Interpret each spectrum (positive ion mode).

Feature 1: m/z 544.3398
abundant	184.0734 [C5H15NO4P+]; 526.3284 [C28H49NO6P+]; 544.3375 [C28H51NO7P+ precursor]
less abundant	104.1084; 125.0002 [C2H6O4P+]
low abundance	60.0833; 86.0982; 166.0626; 184.9610; 258.1101; 482.3241; 542.6005
ID: Fragments are those of a lysophosphatidylcholine. Mass fits LPC 20:4, C28H50NO7P, as [M+H]+. Retention 1.2 min.

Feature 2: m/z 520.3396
abundant	184.0732 [C5H15NO4P+]; 520.3380 [C26H51NO7P+ precursor]
less abundant	104.1077 [C5H14NO+]; 502.3289 [C26H49NO6P+]
low abundance	86.0974; 124.9996 [C2H6O4P+]; 185.0757; 258.1090; 337.2729; 443.2548; 461.2518; 497.3431; 518.6771
ID: Lipid: LPC 18:2 (C26H50NO7P, [M+H]+). Double-bond position and branching are not determined. Retention 1.5 min.

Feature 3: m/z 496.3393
abundant	184.0720 [C9H12O4+•]; 471.2522; 496.3372 [C24H51NO7P+ precursor]
less abundant	327.2215; 341.2402; 345.2287; 359.2437; 369.2794; 401.2855; 413.2670 [C19H42O7P+]; 443.2708; 443.3367; 478.3266 [C24H49NO6P+]
low abundance	104.1081; 124.9983; 383.2473; 383.2792; 494.7503
ID: Lipid: LPC 16:0 (C24H50NO7P, [M+H]+). The spectrum gives chain length, not branching or attachment site. Retention 3.2 min.

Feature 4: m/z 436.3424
abundant	149.0225 [C8H5O3+]; 391.2828 [C24H39O4+]; 436.3417 [C26H46NO4+ precursor]
less abundant	167.0335 [C8H7O4+]; 279.1593 [C16H23O4+]; 415.2718
low abundance	57.0714; 71.0877; 113.1317; 261.1466
ID: Likely formula C26H42O4 ([M+NH4]+, ion C26H46NO4+). Likely class: Benzene and substituted derivatives. Retention 3.6 min.

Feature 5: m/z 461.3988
abundant	429.3718 [C29H49O2+]
less abundant	165.0902 [C10H13O2+]; 177.0911 [C11H13O2+]; 461.3971 [C30H53O3+ precursor]
low abundance	131.0858; 137.0956; 149.0964; 163.1104; 175.1110; 191.1087; 205.1217; 219.1387; 275.2011; 359.2945; 388.3533; 401.3376; 411.3635; 428.0152
ID: Likely formula C30H52O3 ([M+H]+, ion C30H53O3+). Likely class: Prenol lipids. Retention 5.5 min.
Ranked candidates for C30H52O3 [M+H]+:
- COC1Cc2c(C)c(O)c(C)c(C)c2OC1(C)CCCC(C)CCCC(C)CCCC(C)C, p=0.25
- COCc1c(C)c(C)c(O)c2c1OC(C)(CCCC(C)CCCC(C)CCCC(C)C)CC2, p=0.09
- COC12OC(C)(CCCC(C)CCCC(C)CCCC(C)C)CCC1=C(C)C(=O)C(C)=C2C, p=0.06
- something else, p=0.60

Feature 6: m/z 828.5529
abundant	828.5511 [C46H80NNaO8P+ precursor]
less abundant	645.4850; 769.4775 [C43H71NaO8P+]; 770.5700
low abundance	184.0731; 623.5034; 806.5679; 807.5717; 825.8990
ID: Likely formula C46H80NO8P ([M+Na]+, ion C46H80NNaO8P+). Likely class: Glycerophospholipids. Retention 6.2 min.

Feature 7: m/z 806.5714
abundant	184.0726 [C5H15NO4P+]; 806.5630 [C46H81NO8P+ precursor]
less abundant	803.9858
low abundance	86.0974 [C5H12N+]; 124.9997 [C2H6O4P+]; 184.8507; 184.8625; 184.9588; 185.0648; 185.1667; 186.9965; 478.3266; 496.3383 [C24H51NO7P+]; 550.3275; 623.4993; 804.6028
ID: [M+H]+ of PC 38:6, C46H80NO8P (rule-based lipid annotation). Retention 6.2 min.

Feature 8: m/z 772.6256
abundant	772.6223 [C44H87NO7P+ precursor]
less abundant	184.0735 [C5H15NO4P+]; 579.5358 [C37H71O4+]
low abundance	253.2539; 296.2952; 327.2899; 770.1483
ID: ether phosphatidylcholine; PC O-36:2; C44H86NO7P; [M+H]+. Retention 7.3 min.

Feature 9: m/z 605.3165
abundant	605.3168 [C33H51O6P2+ precursor]
less abundant	279.1153; 335.1780 [C19H28O3P+]
low abundance	159.0800 [C11H11O+]; 213.1640 [C16H21+]; 215.1427 [C15H19O+]; 223.0524 [C11H12O3P+]; 241.0625; 243.1742 [C17H23O+]; 271.2061 [C19H27O+]; 297.1256; 343.0865; 361.0973; 369.3523; 417.1568; 493.1914; 549.2535; 603.3789
ID: Putatively Bis (2,4-di-tert-butylphenyl) pentaerythritol diphosphite (C33H50O6P2, [M+H]+): O(c1ccc(C(C)(C)C)cc1C(C)(C)C)P1OCC2(CO1)COP(Oc1ccc(C(C)(C)C)cc1C(C)(C)C)OC2. Retention 7.5 min.

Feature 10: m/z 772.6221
abundant	772.6187 [C44H87NO7P+ precursor]
less abundant	184.0729 [C5H15NO4P+]; 565.5563 [C37H73O3+]; 617.1725; 641.5139; 706.5767 [C39H81NO7P+]
low abundance	369.3569; 591.5637; 601.5195; 601.5389; 613.6210; 631.5752; 631.6154 [C39H84O3P+]; 631.6378; 641.5552; 677.5848 [C39H82O6P+]; 706.5399; 706.6083 [C40H85NO6P+]
ID: ether phosphatidylcholine; PC O-36:2; C44H86NO7P; [M+H]+. Sum composition; the individual chains are not resolved. Retention 7.8 min.

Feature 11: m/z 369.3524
abundant	369.3517 [C27H45+ precursor]
less abundant	109.1013 [C8H13+]; 133.1005 [C10H13+]; 135.1162 [C10H15+]; 147.1161 [C11H15+]; 149.1327 [C11H17+]; 161.1317 [C12H17+]; 175.1470; 215.1777
low abundance	95.0881; 119.0856 [C9H11+]; 121.1018 [C9H13+]; 163.1467; 189.1629 [C14H21+]; 243.2088; 245.2267 [C18H29+]; 247.2445; 287.2726 [C21H35+]
ID: Composition C27H45+; not identified further. Likely class: Steroids and steroid derivatives. Possibly formed in the source. Retention 8.6 min.

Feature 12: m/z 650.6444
abundant	632.6327 [C42H82NO2+]; 650.6426 [C42H84NO3+ precursor]
less abundant	284.2946 [C18H38NO+]; 589.5549; 606.6187 [C40H80NO2+]; 624.6291 [C40H82NO3+]
low abundance	266.2825; 268.2993; 302.3044; 337.2736 [C21H37O3+]; 340.3549; 563.4053; 570.4632; 588.6042; 607.5615; 614.6216 [C42H80NO+]; 615.5770; 633.5814
ID: Likely formula C42H83NO3 ([M+H]+, ion C42H84NO3+). Retention 8.7 min.

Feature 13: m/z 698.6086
abundant	369.3521 [C27H45+]; 698.6079 [C45H80NO4+ precursor]
less abundant	579.5332 [C37H71O4+]; 658.6113; 663.5717 [C45H75O3+]
low abundance	147.1159; 161.1315; 243.2085; 295.2245; 367.3356; 370.3529; 491.4580; 563.4781; 618.6200; 645.5573; 681.5780; 694.5338; 694.6774
ID: Likely formula C45H76O4 ([M+NH4]+, ion C45H80NO4+). Likely class: Steroids and steroid derivatives. Retention 8.8 min.

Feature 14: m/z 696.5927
abundant	369.3516 [C27H45+]
less abundant	293.2109 [C18H29O3+]; 311.2218 [C18H31O4+]; 679.5676 [C45H75O4+]; 696.5897 [C45H78NO4+ precursor]
low abundance	135.1163; 147.1170; 149.1336; 161.1315; 175.1470; 203.1772; 215.1787; 233.2267; 243.2097; 287.2740; 445.3636; 581.5392; 679.4882
ID: Likely formula C45H74O4 ([M+NH4]+, ion C45H78NO4+). Likely class: Steroids and steroid derivatives. Retention 8.9 min.

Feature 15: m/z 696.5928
abundant	369.3518 [C27H45+]; 647.4563; 657.5777; 696.5900 [C45H78NO4+ precursor]
less abundant	293.2105 [C18H29O3+]; 311.2220 [C18H31O4+]; 678.6729; 679.5627 [C45H75O4+]
low abundance	135.1160; 147.1165; 161.1318; 233.2281; 243.2096; 441.2890; 581.5438; 591.3927; 660.6638; 661.5630
ID: Likely formula C45H74O4 ([M+NH4]+, ion C45H78NO4+). Likely class: Steroids and steroid derivatives. Retention 9.1 min.

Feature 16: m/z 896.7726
abundant	599.5002 [C39H67O4+]; 879.7394 [C57H99O6+]; 896.7654 [C57H102NO6+ precursor]
less abundant	263.2367 [C18H31O+]; 337.2740 [C21H37O3+]; 597.4869 [C39H65O4+]; 600.5317; 601.0988; 601.2906; 601.5121; 861.7322 [C57H97O5+]; 893.8969
low abundance	245.2262; 261.2213 [C18H29O+]; 573.4865 [C37H65O4+]; 600.9365; 617.5132 [C39H69O5+]; 625.5176 [C41H69O4+]
ID: [M+NH4]+ of TG 54:6, C57H98O6 (rule-based lipid annotation). Retention 10.1 min.

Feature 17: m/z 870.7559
abundant	549.4875 [C35H65O4+]; 870.7523 [C55H100NO6+ precursor]
less abundant	571.4724 [C37H63O4+]; 573.4874 [C37H65O4+]; 575.5032 [C37H67O4+]; 597.4887 [C39H65O4+]; 599.5034 [C39H67O4+]; 603.5342 [C39H71O4+]; 853.7289 [C55H97O6+]
low abundance	203.1790; 269.2261 [C20H29+]; 287.2370 [C20H31O+]; 311.2581; 313.2736; 547.4714 [C35H63O4+]; 601.5188 [C39H69O4+]; 625.5189 [C41H69O4+]; 867.9642
ID: Lipid: TG 52:5 (C55H96O6, [M+NH4]+). Retention 10.2 min.

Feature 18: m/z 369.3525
abundant	369.3519 [C27H45+ precursor]
less abundant	81.0709 [C6H9+]; 95.0861 [C7H11+]; 109.1015 [C8H13+]; 119.0853 [C9H11+]; 121.1009 [C9H13+]; 133.1009 [C10H13+]; 135.1165 [C10H15+]; 147.1166 [C11H15+]; 149.1320 [C11H17+]; 161.1321 [C12H17+]; 175.1478 [C13H19+]; 189.1635 [C14H21+]; 203.1790 [C15H23+]; 215.1793 [C16H23+]; 243.2107 [C18H27+]; 257.2262 [C19H29+]; 259.2418 [C19H31+]
ID: Composition C27H45+; not identified further. Likely class: Steroids and steroid derivatives. Retention 10.8 min.

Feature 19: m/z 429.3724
abundant	429.3733 [C29H49O2+ precursor]
less abundant	165.0905 [C10H13O2+]; 413.2663
low abundance	149.0951; 163.1114 [C11H15O+]; 175.1127 [C12H15O+]; 177.0910 [C11H13O2+]; 191.1062 [C12H15O2+]; 201.1253; 205.1220 [C13H17O2+]; 219.1376 [C14H19O2+]; 233.1535 [C15H21O2+]; 289.2171 [C19H29O2+]; 301.1420; 303.2310 [C20H31O2+]; 373.3084 [C25H41O2+]; 401.3430 [C27H45O2+]; 411.3624 [C29H47O+]
ID: Composition C29H49O2+; not identified further. Likely class: Prenol lipids. Retention 11.4 min.
Ranked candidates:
- Cc1c(C)c2c(c(C)c1O)C=CC(C)(CCCC(C)CCCC(C)CCCC(C)C)O2 as [M+H]+, p=0.12
- Tocopherylquinone, CC1=C(C)C(=O)C(CCC(C)(O)CCCC(C)CCCC(C)CCCC(C)C)=C(C)C1=O as [M+H-H2O]+, p=0.09
- Cc1c(C)c2c(c(C)c1O)CCC(C)(CCCC(C)CCCC(C)CCCC(C)(C)O)O2 as [M+H-H2O]+, p=0.04
- 13-hydroxy-alpha-tocopherol, Cc1c(C)c2c(c(C)c1O)CCC(C)(CCCC(C)CCCC(C)CCCC(C)CO)O2 as [M+H-H2O]+, p=0.03
- something else, p=0.72

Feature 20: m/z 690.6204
abundant	369.3517 [C27H45+]; 690.6180 [C47H80NO2+ precursor]
less abundant	673.5029
low abundance	135.1165; 147.1166; 161.1319; 175.1481; 233.2262; 243.2096; 287.2723; 291.2330; 673.5845
ID: [M+NH4]+ of CE 20:4, C47H76O2 (rule-based lipid annotation). Retention 15.0 min.

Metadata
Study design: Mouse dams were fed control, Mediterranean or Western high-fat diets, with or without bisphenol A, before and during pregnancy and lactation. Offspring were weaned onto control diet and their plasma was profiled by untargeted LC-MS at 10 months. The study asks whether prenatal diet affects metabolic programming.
Preparation in this study: Plasma from 10-month-old offspring analysed by untargeted QTOF LC-MS; pooled plasma, experiment pool and lipid standard runs included.
Run type: pooled QC
Study: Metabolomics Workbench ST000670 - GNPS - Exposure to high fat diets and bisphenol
